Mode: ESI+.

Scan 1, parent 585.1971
151.075|100.0(C9H11O2+)  463.175|80.6(C27H27O7+)  227.070|69.6(C14H11O3+)  481.186|53.7(C27H29O8+)  245.081|29.0(C14H13O4+)
177.091|28.8(C11H13O2+)  111.044|23.9(C6H7O2+)  137.060|19.4(C8H9O2+)  189.091|13.8(C12H13O2+)  179.070|13.4(C10H11O3+)
445.164|13.3(C27H25O6+)  203.070|11.9(C12H11O3+)  417.160|11.8  165.091|11.5(C10H13O2+)  171.029|11.4(C7H7O5+)
247.096|11.1(C14H15O4+)  229.086|10.2(C14H13O3+)  217.086|9.7(C13H13O3+)
Interpretation: Composition C30H33O12+; not identified further. tR 336 s.

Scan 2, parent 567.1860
151.075|100.0(C9H11O2+)  463.175|49.8(C27H27O7+)  227.070|35.5(C14H11O3+)  137.060|26.5(C8H9O2+)  177.091|25.6(C11H13O2+)
481.185|19.2  165.091|19.0(C10H13O2+)  445.165|17.7(C27H25O6+)  197.045|16.2(C9H9O5+)  247.242|13.6
127.039|13.3(C6H7O3+)  247.096|12.4(C14H15O4+)  203.071|10.7(C12H11O3+)  265.252|10.4  245.080|10.2
139.039|10.0(C7H7O3+)  95.086|9.3(C7H11+)  109.102|8.9(C8H13+)
Interpretation: Composition C30H31O11+; not identified further. This ion alone may not settle the call. tR 336 s.

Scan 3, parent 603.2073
151.075|100.0(C9H11O2+)  137.060|77.9(C8H9O2+)  177.091|48.8(C11H13O2+)  165.091|44.7(C10H13O2+)  463.176|40.6(C27H27O7+)
127.039|36.5(C6H7O3+)  481.187|34.1(C27H29O8+)  227.070|28.9(C14H11O3+)  195.138|28.0(C12H19O2+)  171.029|26.6(C7H7O5+)
245.081|26.5(C14H13O4+)  439.176|26.0(C25H27O7+)  81.034|24.5(C5H5O+)  109.029|24.1(C6H5O2+)  85.029|23.4(C4H5O2+)
321.171|19.6(C18H25O5+)  203.070|15.6(C12H11O3+)  247.097|13.8(C14H15O4+)
Interpretation: Ion formula probably C30H35O13+. tR 336 s.

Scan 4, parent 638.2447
373.164|100.0(C21H25O6+)  137.060|97.9(C8H9O2+)  355.154|97.5(C21H23O5+)  305.117|36.3(C20H17O3+)  127.039|35.9(C6H7O3+)
323.128|30.5(C20H19O4+)  337.143|24.8(C21H21O4+)  237.112|21.5(C13H17O4+)  85.029|21.0(C4H5O2+)  109.029|18.9(C6H5O2+)
177.091|16.9(C11H13O2+)  151.075|14.4(C9H11O2+)  105.019|13.4(C3H5O4+)  145.049|13.1(C6H9O4+)  295.133|10.4(C19H19O3+)
97.029|9.8(C5H5O2+)  231.050|9.7(C9H11O7+)  159.029|8.6(C6H7O5+)
Interpretation: C30H40NO14+; most likely C30H36O14 as [M+NH4]+. No structure assigned. tR 337 s.
Candidates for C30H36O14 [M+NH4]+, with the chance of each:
- COc1ccc(CC2COC(=O)C2Cc2ccc(OC3OC(COC(=O)CC(=O)O)C(O)C(O)C3O)c(OC)c2)cc1OC (in silico) 14%
- something else 86%

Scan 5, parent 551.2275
137.060|100.0(C8H9O2+)  379.154|56.2(C23H23O5+)  175.075|44.8(C11H11O2+)  201.091|43.4(C13H13O2+)  397.165|36.5(C23H25O6+)
261.112|28.7(C15H17O4+)  361.144|23.3(C23H21O4+)  193.086|22.8(C11H13O3+)  163.075|16.9(C10H11O2+)  551.229|15.7(C31H35O9+ precursor)
329.143|13.4  195.102|9.4(C11H15O3+)  131.049|8.6(C9H7O+)  303.049|7.5  181.086|7.4(C10H13O3+)
243.102|7.0(C15H15O3+)  178.062|6.7  167.070|5.9(C9H11O3+)
Interpretation: Composition C31H35O9+; not identified further. tR 338 s.

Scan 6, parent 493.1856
271.096|100.0(C16H15O4+)  137.060|86.3(C8H9O2+)  475.176|32.2(C28H27O7+)  245.080|29.4  151.075|25.5(C9H11O2+)
493.187|21.2(C28H29O8+ precursor)  163.076|16.6(C10H11O2+)  239.070|16.3  253.086|16.1  227.070|13.4(C14H11O3+)
241.086|13.0(C15H13O3+)  295.170|12.2(C20H23O2+)  161.060|12.2(C10H9O2+)  269.081|11.9(C16H13O4+)  135.044|11.7(C8H7O2+)
109.029|11.4(C6H5O2+)  165.091|11.1(C10H13O2+)  203.070|11.0(C12H11O3+)
Interpretation: Composition C28H29O8+; not identified further. tR 340 s.

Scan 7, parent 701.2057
701.205|100.0(C32H38NaO16+ precursor)  657.216|48.9(C31H38NaO14+)  395.147|29.0(C21H24NaO6+)  615.205|15.0(C29H36NaO13+)  539.191|14.8
423.143|12.3(C22H24NaO7+)  399.327|11.8  417.335|11.7  435.347|5.5  329.047|4.8
85.029|4.3(C4H5O2+)  127.039|3.6(C6H7O3+)  407.146|3.3  81.070|3.3(C6H9+)  381.315|3.2
147.044|3.0(C9H7O2+)  203.143|2.9(C14H19O+)  121.101|2.9(C9H13+)
Interpretation: C32H38NaO16+; most likely C32H38O16 as [M+Na]+. No structure assigned. tR 342 s.

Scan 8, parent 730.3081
521.217|100.0(C30H33O8+)  285.112|28.2(C17H17O4+)  503.206|18.0(C30H31O7+)  369.170|15.8(C22H25O5+)  351.159|12.2(C22H23O4+)
151.075|9.4(C9H11O2+)  285.221|7.9  397.165|7.7(C23H25O6+)  175.075|4.1(C11H11O2+)
Interpretation: C37H48NO14+; most likely C37H44O14 as [M+NH4]+. No structure assigned. Likely class: 2-arylbenzofuran flavonoids. tR 345 s.

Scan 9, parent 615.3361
615.335|100.0(C29H52NaO12+ precursor)  571.346|32.9(C28H52NaO10+)  349.271|25.8(C20H38NaO3+)  289.053|22.8(C9H14NaO9+)  367.282|16.8(C20H40NaO4+)
245.064|5.6(C8H14NaO7+)  597.327|5.2(C29H50NaO11+)  529.337|4.8(C26H50NaO9+)  291.267|3.1(C18H36NaO+)  85.029|2.0(C4H5O2+)
553.331|1.6  289.021|1.4
Interpretation: C29H52NaO12+; most likely C29H52O12 as [M+Na]+. No structure assigned. tR 346 s.

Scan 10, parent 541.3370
127.039|100.0(C6H7O3+)  85.029|69.7(C4H5O2+)  95.086|58.3(C7H11+)  81.071|56.5(C6H9+)  293.211|47.8(C18H29O3+)
109.102|47.4(C8H13+)  275.201|42.2(C18H27O2+)  123.117|37.4(C9H15+)  109.029|35.6(C6H5O2+)  69.034|28.7(C4H5O+)
105.019|28.1(C3H5O4+)  145.050|28.0(C6H9O4+)  85.065|26.5(C5H9O+)  231.050|24.3(C9H11O7+)  401.304|23.8
149.133|22.9(C11H17+)  121.101|22.7(C9H13+)  81.034|21.6(C5H5O+)
Interpretation: Composition C29H49O9+; not identified further. tR 349 s.

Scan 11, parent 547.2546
281.190|100.0(C20H25O+)  299.201|33.1(C20H27O2+)  127.039|18.4(C6H7O3+)  85.029|15.3(C4H5O2+)  187.112|10.1(C13H15O+)
109.029|9.3(C6H5O2+)  109.102|9.3(C8H13+)  279.174|8.6(C20H23O+)  253.158|8.5  105.019|7.8(C3H5O4+)
188.119|7.6  145.050|7.5(C6H9O4+)  205.122|6.6(C13H17O2+)  231.050|5.6(C9H11O7+)  97.029|5.0(C5H5O2+)
159.029|4.4(C6H7O5+)  229.123|4.2(C15H17O2+)
Interpretation: Composition C29H39O10+; not identified further. tR 351 s.

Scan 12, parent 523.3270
127.039|100.0(C6H7O3+)  95.086|71.2(C7H11+)  81.071|64.5(C6H9+)  109.101|59.3(C8H13+)  401.305|53.2(C26H41O3+)
149.132|47.9(C11H17+)  123.117|44.3(C9H15+)  505.316|42.3(C29H45O7+)  383.296|39.5(C26H39O2+)  109.029|37.3(C6H5O2+)
479.226|36.5  69.034|34.4(C4H5O+)  69.071|32.3(C5H9+)  121.102|28.3(C9H13+)  107.086|27.8(C8H11+)
161.133|27.7(C12H17+)  85.029|27.6(C4H5O2+)  163.148|26.5(C12H19+)
Interpretation: Composition C29H47O8+; not identified further. Likely class: Prenol lipids. tR 353 s.

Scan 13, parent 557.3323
309.279|100.0(C20H37O2+)  127.039|79.7(C6H7O3+)  557.335|55.9(C29H49O10+ precursor)  95.086|55.0(C7H11+)  149.133|43.8(C11H17+)
291.268|41.2(C20H35O+)  81.071|37.7(C6H9+)  123.117|35.6(C9H15+)  85.029|35.1(C4H5O2+)  109.029|30.4(C6H5O2+)
109.102|28.3(C8H13+)  167.144|28.0(C11H19O+)  135.117|20.8(C10H15+)  107.086|20.1(C8H11+)  83.086|20.0(C6H11+)
69.071|19.2(C5H9+)  121.102|16.2(C9H13+)  145.050|15.8(C6H9O4+)
Interpretation: Composition C29H49O10+; not identified further. Likely class: Prenol lipids. tR 361 s.

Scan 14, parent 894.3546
697.264|100.0(C40H41O11+)  715.275|76.3(C40H43O12+)  493.186|48.8(C28H29O8+)  475.175|29.2(C28H27O7+)  137.060|28.9(C8H9O2+)
679.253|22.8  271.097|22.4(C16H15O4+)  163.075|8.9(C10H11O2+)  561.210|8.5  457.167|7.6(C28H25O6+)
579.223|6.0(C32H35O10+)  313.108|5.5(C18H17O5+)  661.245|4.6
Interpretation: C46H56NO17+; most likely C46H52O17 as [M+NH4]+. No structure assigned. Likely class: Lignan glycosides. tR 361 s.

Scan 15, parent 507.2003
271.096|100.0(C16H15O4+)  137.060|46.5(C8H9O2+)  151.075|36.1(C9H11O2+)  149.096|33.0(C10H13O+)  177.091|19.6(C11H13O2+)
247.096|16.5(C14H15O4+)  507.205|13.2(C29H31O8+ precursor)  165.091|11.3(C10H13O2+)  203.107|8.9(C13H15O2+)  189.091|6.1(C12H13O2+)
135.044|6.1(C8H7O2+)  337.144|5.9(C21H21O4+)  489.190|5.8(C29H29O7+)  219.102|5.8(C13H15O3+)  256.073|5.7
287.128|5.5(C17H19O4+)  285.112|5.4(C17H17O4+)  369.170|5.1(C22H25O5+)
Interpretation: Composition C29H31O8+; not identified further. Possibly formed in the source. tR 362 s.

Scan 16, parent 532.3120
203.180|100.0(C15H23+)  127.039|57.5(C6H7O3+)  147.117|50.9(C11H15+)  109.102|46.4(C8H13+)  95.086|39.9(C7H11+)
85.029|37.2(C4H5O2+)  105.019|35.2(C3H5O4+)  119.086|33.7(C9H11+)  81.070|30.5(C6H9+)  135.117|29.4(C10H15+)
121.102|24.9(C9H13+)  231.050|24.7(C9H11O7+)  145.050|24.0(C6H9O4+)  133.102|23.6(C10H13+)  107.086|21.6(C8H11+)
93.070|20.2(C7H9+)  123.117|20.0(C9H15+)  109.029|18.4(C6H5O2+)
Interpretation: C26H46NO10+; most likely C26H42O10 as [M+NH4]+. No structure assigned. tR 366 s.

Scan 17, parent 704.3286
121.101|100.0(C9H13+)  149.096|42.5(C10H13O+)  167.107|41.2(C10H15O2+)  93.070|34.8(C7H9+)  311.149|20.7(C16H23O6+)
107.086|15.7(C8H11+)  293.140|14.5(C16H21O5+)  341.139|10.8(C20H21O5+)  137.060|9.9(C8H9O2+)  335.057|9.7(C19H11O6+)
127.039|7.9(C6H7O3+)  335.025|7.2(C11H11O12+)  671.734|6.7  244.084|6.6  75.045|6.5(C3H7O2+)
85.029|6.4(C4H5O2+)  85.877|6.0  102.011|5.7
Interpretation: C36H50NO13+; most likely C36H46O13 as [M+NH4]+. No structure assigned. tR 376 s.

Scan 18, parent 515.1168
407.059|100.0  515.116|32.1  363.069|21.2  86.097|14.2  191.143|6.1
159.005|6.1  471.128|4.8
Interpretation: Not annotated. tR 377 s.

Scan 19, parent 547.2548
281.190|100.0(C20H25O+)  299.201|27.9(C20H27O2+)  127.039|15.3(C6H7O3+)  85.029|12.4(C4H5O2+)  187.112|10.0(C13H15O+)
205.124|8.8(C13H17O2+)  109.102|8.5(C8H13+)  145.050|7.7(C6H9O4+)  188.119|7.7  109.029|6.4(C6H5O2+)
105.019|6.3(C3H5O4+)  279.174|6.2  297.185|5.3(C20H25O2+)  159.029|4.9(C6H7O5+)  253.159|4.7(C18H21O+)
293.189|4.6
Interpretation: Composition C29H39O10+; not identified further. Likely class: Prenol lipids. tR 388 s.

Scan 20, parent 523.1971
269.081|100.0(C16H13O4+)  177.091|96.7(C11H13O2+)  151.075|91.8(C9H11O2+)  139.039|53.6(C7H7O3+)  247.097|42.8(C14H15O4+)
505.187|39.3(C29H29O8+)  287.091|38.6(C16H15O5+)  487.176|36.2(C29H27O7+)  339.159|30.2(C21H23O4+)  189.091|29.2(C12H13O2+)
203.107|27.3(C13H15O2+)  385.167|26.7(C22H25O6+)  121.065|24.2(C8H9O+)  137.060|21.1(C8H9O2+)  289.123|20.7(C20H17O2+)
104.107|19.5  184.074|17.2(C9H12O4+•)  307.134|15.6(C20H19O3+)
Interpretation: Composition C29H31O9+; not identified further. Likely class: Furanoid lignans. tR 390 s.

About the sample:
Source: Forsythia
MS platform: Orbitrap Fusion
This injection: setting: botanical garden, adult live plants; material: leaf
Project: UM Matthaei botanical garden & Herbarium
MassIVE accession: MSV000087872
